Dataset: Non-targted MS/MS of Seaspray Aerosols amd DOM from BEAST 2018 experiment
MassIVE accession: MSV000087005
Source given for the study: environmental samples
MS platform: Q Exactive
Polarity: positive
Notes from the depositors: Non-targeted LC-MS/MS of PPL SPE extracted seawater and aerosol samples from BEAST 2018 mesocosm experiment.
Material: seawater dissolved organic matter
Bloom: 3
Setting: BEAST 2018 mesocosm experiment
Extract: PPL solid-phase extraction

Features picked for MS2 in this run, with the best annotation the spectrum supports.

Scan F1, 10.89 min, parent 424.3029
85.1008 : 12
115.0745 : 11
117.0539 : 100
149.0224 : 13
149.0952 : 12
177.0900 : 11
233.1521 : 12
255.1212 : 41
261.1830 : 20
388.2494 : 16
Likely formula C24H38O5 ([M+NH4]+, ion C24H42NO5+). Estimated probability 0.71.
Peak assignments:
- m/z 85.1008 C6H13+
- m/z 115.0745 C6H11O2+
- m/z 117.0539 C5H9O3+
- m/z 149.0224 C8H5O3+
- m/z 149.0952 C10H13O+
- m/z 177.0900 C11H13O2+
- m/z 233.1521 C15H21O2+
- m/z 255.1212 C13H19O5+
- m/z 261.1830 C17H25O2+

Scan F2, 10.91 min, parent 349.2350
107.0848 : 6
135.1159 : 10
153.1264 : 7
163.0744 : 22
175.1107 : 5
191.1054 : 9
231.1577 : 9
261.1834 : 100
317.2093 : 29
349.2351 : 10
Likely formula C21H32O4 ([M+H]+, ion C21H33O4+). Estimated probability 0.90.
Peak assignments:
- m/z 107.0848 C8H11+
- m/z 135.1159 C10H15+
- m/z 153.1264 C10H17O+
- m/z 163.0744 C10H11O2+
- m/z 175.1107 C12H15O+
- m/z 191.1054 C12H15O2+
- m/z 231.1577 C12H23O4+
- m/z 261.1834 C17H25O2+ (loss of C4H8O2)
- m/z 317.2093 C20H29O3+ (loss of CH4O)
- m/z 349.2351 precursor

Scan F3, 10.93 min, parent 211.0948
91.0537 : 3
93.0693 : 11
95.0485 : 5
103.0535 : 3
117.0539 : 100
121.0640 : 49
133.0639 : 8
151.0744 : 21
The ion is C11H15O4+. Likely class: Phenol ethers. Estimated probability 1.00.
Peak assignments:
- m/z 93.0693 C7H9+
- m/z 95.0485 C6H7O+
- m/z 117.0539 C5H9O3+ (loss of C6H6O)
- m/z 121.0640 C8H9O+ (loss of C3H6O3)
- m/z 133.0639 C9H9O+ (loss of C2H6O3)
- m/z 151.0744 C9H11O2+ (loss of C2H4O2)

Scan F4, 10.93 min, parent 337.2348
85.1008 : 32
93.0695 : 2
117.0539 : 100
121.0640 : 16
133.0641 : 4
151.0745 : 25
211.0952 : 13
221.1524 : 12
Likely formula C20H32O4 ([M+H]+, ion C20H33O4+). Estimated probability 0.96.
Peak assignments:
- m/z 85.1008 C6H13+
- m/z 117.0539 C5H9O3+
- m/z 121.0640 C8H9O+
- m/z 151.0745 C9H11O2+
- m/z 211.0952 C11H15O4+
- m/z 221.1524 C14H21O2+

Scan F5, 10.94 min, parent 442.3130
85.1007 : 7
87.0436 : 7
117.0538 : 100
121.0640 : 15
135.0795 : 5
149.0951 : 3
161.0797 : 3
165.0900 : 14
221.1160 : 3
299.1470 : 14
Likely formula C24H40O6 ([M+NH4]+, ion C24H44NO6+). Likely class: Phenol ethers. Estimated probability 0.98.
Peak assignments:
- m/z 85.1007 C6H13+
- m/z 87.0436 C4H7O2+
- m/z 117.0538 C5H9O3+
- m/z 121.0640 C8H9O+
- m/z 135.0795 C9H11O+
- m/z 165.0900 C10H13O2+
- m/z 299.1470 C15H23O6+
Chance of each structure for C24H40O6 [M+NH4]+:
- 0.43 CCCCCCCCCc1ccc(OCCOCCOCCOCC(=O)OC)cc1
- 0.04 CCCCCCC(C)(C)c1ccc(OCCOCCOCCOCC(=O)OC)cc1 (in silico)
- 0.53 not listed

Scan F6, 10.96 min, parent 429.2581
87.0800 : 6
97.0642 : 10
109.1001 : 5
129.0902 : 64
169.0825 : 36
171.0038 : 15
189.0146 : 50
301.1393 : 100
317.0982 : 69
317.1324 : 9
Likely formula C24H38O5 ([M+Na]+, ion C24H38NaO5+). Likely class: Benzene and substituted derivatives. Estimated probability 0.96.
Peak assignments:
- m/z 87.0800 C5H11O+
- m/z 97.0642 C6H9O+
- m/z 109.1001 C8H13+
- m/z 129.0902 C7H13O2+
- m/z 169.0825 C7H14NaO3+
- m/z 189.0146 C8H6NaO4+
- m/z 301.1393 C16H22NaO4+

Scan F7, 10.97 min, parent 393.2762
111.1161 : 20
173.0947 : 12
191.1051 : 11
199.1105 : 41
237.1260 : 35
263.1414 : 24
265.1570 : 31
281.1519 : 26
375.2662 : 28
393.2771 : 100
The ion is C27H37O2+. Estimated probability 0.97.
Peak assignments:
- m/z 111.1161 C8H15+
- m/z 173.0947 C12H13O+
- m/z 191.1051 C12H15O2+
- m/z 199.1105 C14H15O+
- m/z 237.1260 C17H17O+
- m/z 263.1414 C19H19O+
- m/z 265.1570 C19H21O+
- m/z 281.1519 C19H21O2+
- m/z 375.2662 C27H35O+ (loss of H2O)
- m/z 393.2771 precursor

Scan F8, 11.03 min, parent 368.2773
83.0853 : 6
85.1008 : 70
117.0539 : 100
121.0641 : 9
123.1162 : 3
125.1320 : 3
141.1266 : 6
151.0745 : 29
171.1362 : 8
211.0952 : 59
Likely formula C21H34O4 ([M+NH4]+, ion C21H38NO4+). Estimated probability 0.98.
Peak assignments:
- m/z 83.0853 C6H11+
- m/z 85.1008 C6H13+
- m/z 117.0539 C5H9O3+
- m/z 121.0641 C8H9O+
- m/z 141.1266 C9H17O+
- m/z 151.0745 C9H11O2+
- m/z 171.1362 C10H19O2+
- m/z 211.0952 C11H15O4+
